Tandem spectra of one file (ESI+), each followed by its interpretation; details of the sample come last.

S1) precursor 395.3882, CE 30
69.0698|78.4(C5H9+) 75.8770|37.5 97.1010|77.9(C7H13+) 109.1009|100.0(C8H13+) 111.1166|44.3(C8H15+) 123.1163|60.4(C9H15+) 123.9266|41.3 149.9559|41.7
Best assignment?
Ion formula C26H51O2+; adduct and structure open. (p = 0.99). RT = 300 s

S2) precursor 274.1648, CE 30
109.0648|47.2(C7H9O+ (C6H15NO4 lost)) 113.0598|62.5(C6H9O2+ (C7H15NO3 lost)) 192.8749|53.2 193.1212|89.2(C12H17O2+ (CH7NO3 lost)) 211.1323|51.4(C12H19O3+ (CH5NO2 lost)) 221.1165|69.4(C13H17O3+ (2 H2O + NH3 lost)) 239.1277|100.0(C13H19O4+ (H2O + NH3 lost))
What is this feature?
Ion C13H24NO5+, likely [M+NH4]+ of C13H20O5; structure open. (p = 0.96). RT = 300 s

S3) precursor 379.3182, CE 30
59.0603|35.9 95.0852|27.7(C7H11+) 97.0647|43.5(C6H9O+) 99.0440|35.9(C5H7O2+) 101.0597|21.7(C5H9O2+) 109.1007|28.5(C8H13+) 113.0596|27.1(C6H9O2+) 115.0750|21.0(C6H11O2+) 123.0801|29.2(C8H11O+) 379.3184|100.0(precursor)
What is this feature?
Ion C22H44NaO3+, likely [M+Na]+ of C22H44O3; structure open. This ion alone may not settle the call. (p = 0.91). RT = 301 s

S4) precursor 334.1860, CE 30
97.0645|78.2(C6H9O+) 101.0596|83.5(C5H9O2+) 113.0597|100.0(C6H9O2+) 115.0752|40.0(C6H11O2+) 330.9774|29.1
Best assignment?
Ion formula C15H28NO7+; adduct and structure open. (p = 0.94). RT = 301 s

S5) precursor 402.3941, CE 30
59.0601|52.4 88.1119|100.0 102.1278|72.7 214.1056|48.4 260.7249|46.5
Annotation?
Ion formula C24H52NO3+; adduct and structure open. (p = 0.93). RT = 301 s

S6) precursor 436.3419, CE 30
57.0699|9.1(C4H9+) 71.0853|15.7(C5H11+) 113.1322|3.7 149.0231|100.0(C8H5O3+) 167.0336|22.1(C8H7O4+)
What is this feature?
Ion C26H46NO4+, likely [M+NH4]+ of C26H42O4; structure open. (p = 0.97). RT = 302 s

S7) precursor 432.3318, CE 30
88.1117|70.8 95.0857|15.7(C7H11+) 97.0648|15.3(C6H9O+) 102.1276|14.0 119.0851|21.9(C9H11+) 159.0645|100.0(C7H11O4+) 212.2327|13.7 355.2867|69.7 386.3442|16.4
What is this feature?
Ion formula C23H46NO6+; adduct and structure open. (p = 0.98). RT = 302 s

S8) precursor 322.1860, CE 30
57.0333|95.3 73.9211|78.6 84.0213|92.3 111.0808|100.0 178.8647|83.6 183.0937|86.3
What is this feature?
Not annotated. RT = 303 s

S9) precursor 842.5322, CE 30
184.0731|100.0 659.4659|11.8(C43H63O5+ (C3H15NNaO4P lost)) 842.5338|3.2(precursor)
Identity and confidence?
Ion formula C46H78NNaO9P+; adduct and structure open. Likely class: Glycerophospholipids. This ion alone may not settle the call. (p = 0.91). RT = 304 s

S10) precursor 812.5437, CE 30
86.0963|5.3(C5H12N+) 184.0732|100.0(C5H15NO4P+)
Identity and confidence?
Ion formula C44H79NO10P+; adduct and structure open. Likely class: Glycerophospholipids. (p = 0.97). RT = 304 s

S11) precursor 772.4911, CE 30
86.0963|3.8 124.9998|3.8 184.0732|100.0(C5H15NO4P+) 631.4967|4.1
Annotation?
[M+H]+ of PC 36:9, C44H70NO8P (rule-based lipid annotation). RT = 304 s

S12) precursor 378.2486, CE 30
71.0488|43.9(C4H7O+) 74.0963|42.9(C4H12N+) 84.9891|39.1 95.0855|42.9(C7H11+) 97.0646|65.8(C6H9O+) 99.0438|100.0(C5H7O2+) 101.0592|54.9(C5H9O2+) 123.0803|44.6(C8H11O+) 356.9267|42.5
Identity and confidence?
Ion formula C18H36NO7+; adduct and structure open. (p = 0.96). RT = 305 s

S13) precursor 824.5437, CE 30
184.0732|100.0(C5H15NO4P+)
Which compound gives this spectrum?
Ion formula C45H79NO10P+; adduct and structure open. Likely class: Glycerophospholipids. (p = 1.00). RT = 305 s

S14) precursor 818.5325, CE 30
86.0964|5.0(C5H12N+) 184.0731|100.0(C5H15NO4P+)
What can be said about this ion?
[M+H]+ of PC 38:8;O, C46H76NO9P. (p = 0.94). RT = 306 s

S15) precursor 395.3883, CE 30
69.0700|87.8(C5H9+) 83.0853|98.4(C6H11+) 97.1012|100.0(C7H13+) 111.1166|85.1(C8H15+) 235.9286|68.8
Best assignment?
Ion C26H51O2+, likely [M+H]+ of C26H50O2; structure open. (p = 0.72). RT = 306 s

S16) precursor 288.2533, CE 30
88.0750|32.5(C4H10NO+) 99.0444|16.9(C5H7O2+ (C11H27NO lost)) 106.0859|100.0(C4H12NO2+ (C12H22O lost)) 194.0508|13.9 227.2005|34.6(C14H27O2+ (C2H7NO lost)) 288.2557|22.5(precursor)
What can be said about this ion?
[M+H]+ of C16H33NO3: Lauryl diethanolamide, CCCCCCCCCCCC(=O)N(CCO)CCO, or an isomer much like it. (p = 0.97). RT = 306 s.
Ranked candidates for C16H33NO3 [M+H]+: Lauryl diethanolamide, CCCCCCCCCCCC(=O)N(CCO)CCO: 0.16 | other: 0.84

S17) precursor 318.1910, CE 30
95.0854|20.1(C7H11+) 97.0646|83.4(C6H9O+) 99.0439|100.0(C5H7O2+) 101.0595|46.7(C5H9O2+) 109.1010|17.0(C8H13+) 113.0595|52.1(C6H9O2+) 115.0752|60.5(C6H11O2+) 123.0803|31.9(C8H11O+ (C7H17NO5 lost)) 137.0963|18.2(C9H13O+ (C6H15NO5 lost)) 157.0860|46.9(C8H13O3+ (C7H15NO3 lost))
Which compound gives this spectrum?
Ion formula C15H28NO6+; adduct and structure open. (p = 0.98). RT = 307 s

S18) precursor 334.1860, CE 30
52.0169|32.4 94.9666|32.8 97.0647|100.0(C6H9O+) 101.0596|68.8(C5H9O2+) 109.0646|37.7(C7H9O+) 113.0595|75.9(C6H9O2+) 123.0798|27.5(C8H11O+) 131.0696|36.8(C6H11O3+) 167.9639|27.5
Which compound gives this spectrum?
Ion formula C15H28NO7+; adduct and structure open. (p = 0.97). RT = 307 s

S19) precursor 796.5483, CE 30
86.0963|3.5 184.0732|100.0(C5H15NO4P+)
Annotation?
Ion C44H79NO9P+, likely [M+H]+ of C44H78NO9P; structure open. (p = 0.96). RT = 307 s

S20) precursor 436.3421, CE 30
57.0698|8.0(C4H9+) 71.0854|16.9(C5H11+) 113.1322|3.0 149.0232|100.0(C8H5O3+) 167.0337|25.5(C8H7O4+)
What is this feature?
Ion C26H46NO4+, likely [M+NH4]+ of C26H42O4; structure open. (p = 0.97). RT = 308 s

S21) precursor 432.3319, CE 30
60.0866|13.6 88.1119|55.0 119.0853|12.8(C9H11+) 159.0648|100.0(C7H11O4+) 355.2854|69.0
What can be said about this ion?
Ion formula C23H46NO6+; adduct and structure open. (p = 0.96). RT = 309 s

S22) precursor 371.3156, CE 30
57.0700|15.8(C4H9+ from *CCCC) 68.9703|10.1 71.0854|18.9(C5H11+) 88.1123|9.7 101.0599|20.4(C5H9O2+) 111.0442|47.6(C6H7O2+) 119.9764|7.8 129.0544|100.0(C6H9O3+) 147.0652|15.3(C6H11O4+) 256.7993|8.7
Which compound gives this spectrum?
C22H42O4, seen as [M+H]+. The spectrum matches Di(2-ethylhexyl) adipate, CCCCC(CC)COC(=O)CCCCC(=O)OCC(CC)CCCC (MSI level 2). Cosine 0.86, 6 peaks. RT = 309 s

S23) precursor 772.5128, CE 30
184.0732|100.0(C5H15NO4P+) 293.2116|9.2 631.4960|12.0
Best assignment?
Ion formula C41H75NO10P+; adduct and structure open. (p = 0.99). RT = 309 s

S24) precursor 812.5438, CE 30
184.0732|100.0(C5H15NO4P+)
What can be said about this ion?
Ion formula C44H79NO10P+; adduct and structure open. Likely class: Glycerophospholipids. (p = 0.97). RT = 310 s

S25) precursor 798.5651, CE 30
86.0964|4.2(C5H12N+) 184.0732|100.0(C5H15NO4P+) 185.0772|4.4 527.3710|5.0(C26H56O8P+)
What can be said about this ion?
[M+H]+ of PC 36:4;O, C44H80NO9P. (p = 0.96). RT = 311 s

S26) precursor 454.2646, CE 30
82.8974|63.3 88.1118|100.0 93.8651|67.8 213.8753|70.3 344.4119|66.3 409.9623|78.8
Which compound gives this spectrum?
Unknown. RT = 311 s

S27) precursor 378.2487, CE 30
55.0543|52.5(C4H7+) 57.0334|63.8(C3H5O+) 97.0649|74.9(C6H9O+) 99.0437|100.0(C5H7O2+) 111.0816|50.2
Best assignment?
Ion formula C18H36NO7+; adduct and structure open. (p = 0.97). RT = 311 s

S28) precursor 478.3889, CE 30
50.9172|3.8 88.1119|100.0(C5H14N+) 97.0651|3.9 468.3233|3.7 471.3883|3.4
Annotation?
Ion formula C29H52NO4+; adduct and structure open. (p = 0.94). RT = 311 s

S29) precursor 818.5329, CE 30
86.0962|4.4(C5H12N+) 184.0732|100.0(C5H15NO4P+) 185.0775|3.5 635.4702|4.7
What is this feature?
[M+H]+ of PC 38:8;O, C46H76NO9P. (p = 0.94). RT = 312 s

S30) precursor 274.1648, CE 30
55.8957|65.2 113.0597|77.4(C6H9O2+ (C7H15NO3 lost)) 193.1227|75.4(C12H17O2+ (CH7NO3 lost)) 211.1345|83.4 221.1174|76.2(C13H17O3+ (2 H2O + NH3 lost)) 239.1271|100.0(C13H19O4+ (H2O + NH3 lost)) 257.1388|73.2
What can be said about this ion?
Ion C13H24NO5+, likely [M+NH4]+ of C13H20O5; structure open. (p = 0.98). RT = 312 s

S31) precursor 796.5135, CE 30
184.0732|100.0(C5H15NO4P+)
Annotation?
Ion formula C43H75NO10P+; adduct and structure open. Likely class: Glycerophospholipids. (p = 0.98). RT = 312 s.
Ranked candidates for C43H75NO10P [M]+: CCCc1cc(C)c(CCCCCCCCC(=O)OCC(COP(=O)(O)OCC[N+](C)(C)C)OC(=O)CCCCCCCCc2oc(CCC)c(C)c2C)o1 (in silico): 0.06 | CCCc1cc(C)c(CCCCCCCCC(=O)OC(COC(=O)CCCCCCCCc2oc(CCC)c(C)c2C)COP(=O)(O)OCC[N+](C)(C)C)o1 (in silico): 0.05 | other: 0.89

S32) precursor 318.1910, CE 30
97.0649|96.5(C6H9O+) 99.0441|100.0(C5H7O2+) 101.0596|64.5(C5H9O2+) 113.0597|69.4(C6H9O2+) 115.0752|52.1(C6H11O2+) 213.8123|45.4 228.7370|39.5 308.0950|39.8
Identity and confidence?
Ion formula probably C15H28NO6+. (p = 0.87). RT = 313 s

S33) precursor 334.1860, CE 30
55.0462|32.4 59.0492|33.7(C3H7O+) 97.0648|100.0(C6H9O+) 99.0441|36.0(C5H7O2+) 101.0596|71.6(C5H9O2+) 109.0647|42.4(C7H9O+) 113.0597|83.1(C6H9O2+) 115.0756|34.6(C6H11O2+) 145.8294|34.6 169.0878|34.7(C12H11N+•)
Identity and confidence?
Ion formula C15H28NO7+; adduct and structure open. (p = 0.97). RT = 313 s

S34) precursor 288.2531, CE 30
88.0756|39.7(C4H10NO+) 106.0861|100.0(C4H12NO2+ (C12H22O lost)) 180.1145|15.1 227.2004|24.4(C14H27O2+ (C2H7NO lost))
Identity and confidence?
[M+H]+ of C16H33NO3: Lauryl diethanolamide, CCCCCCCCCCCC(=O)N(CCO)CCO, or an isomer much like it. Likely class: Fatty Acyls. (p = 0.99). RT = 314 s.
Ranked candidates for C16H33NO3 [M+H]+: Lauryl diethanolamide, CCCCCCCCCCCC(=O)N(CCO)CCO: 0.16 | other: 0.84

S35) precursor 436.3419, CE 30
57.0698|9.4(C4H9+) 71.0854|16.5(C5H11+) 149.0231|100.0(C8H5O3+) 167.0337|21.9(C8H7O4+)
What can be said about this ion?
Ion C26H46NO4+, likely [M+NH4]+ of C26H42O4; structure open. (p = 0.97). RT = 314 s

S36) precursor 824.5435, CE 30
102.0911|4.4(C5H12NO+) 184.0732|100.0(C5H15NO4P+) 202.1070|3.2
Annotation?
Ion formula C45H79NO10P+; adduct and structure open. (p = 1.00). RT = 314 s

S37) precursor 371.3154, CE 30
57.0698|13.0(C4H9+ from *CCCC) 71.0857|8.1(C5H11+) 101.0598|21.1(C5H9O2+) 111.0444|36.2(C6H7O2+) 129.0543|100.0(C6H9O3+) 147.0654|17.2(C6H11O4+) 353.1150|7.5
What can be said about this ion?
Level 2: Di(2-ethylhexyl) adipate | C22H42O4 | [M+H]+ | CCCCC(CC)COC(=O)CCCCC(=O)OCC(CC)CCCC. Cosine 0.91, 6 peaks. RT = 315 s

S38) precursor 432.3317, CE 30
59.0603|20.6 88.1120|60.0 99.0436|15.8(C5H7O2+) 159.0648|100.0(C7H11O4+) 292.8133|18.3 311.6738|16.8 350.9714|15.5 355.2836|50.7(C21H39O4+ (C2H7NO2 lost)) 359.0905|13.5
Annotation?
Ion formula C23H46NO6+; adduct and structure open. (p = 0.98). RT = 315 s

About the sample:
Organism or sample type: Caenorhabditis elegans
Acquired on: Thermo Orbitrap ID-X Tribrid
Study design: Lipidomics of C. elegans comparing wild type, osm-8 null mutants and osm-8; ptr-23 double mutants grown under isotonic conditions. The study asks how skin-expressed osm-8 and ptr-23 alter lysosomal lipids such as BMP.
Sample metadata: genotype: wild type; medium: NGM plates with OP50, 51 mM NaCl; method: positive mode lipidomics, C18; time: day 1 adult; material: whole worms (day 1 adults)
Title: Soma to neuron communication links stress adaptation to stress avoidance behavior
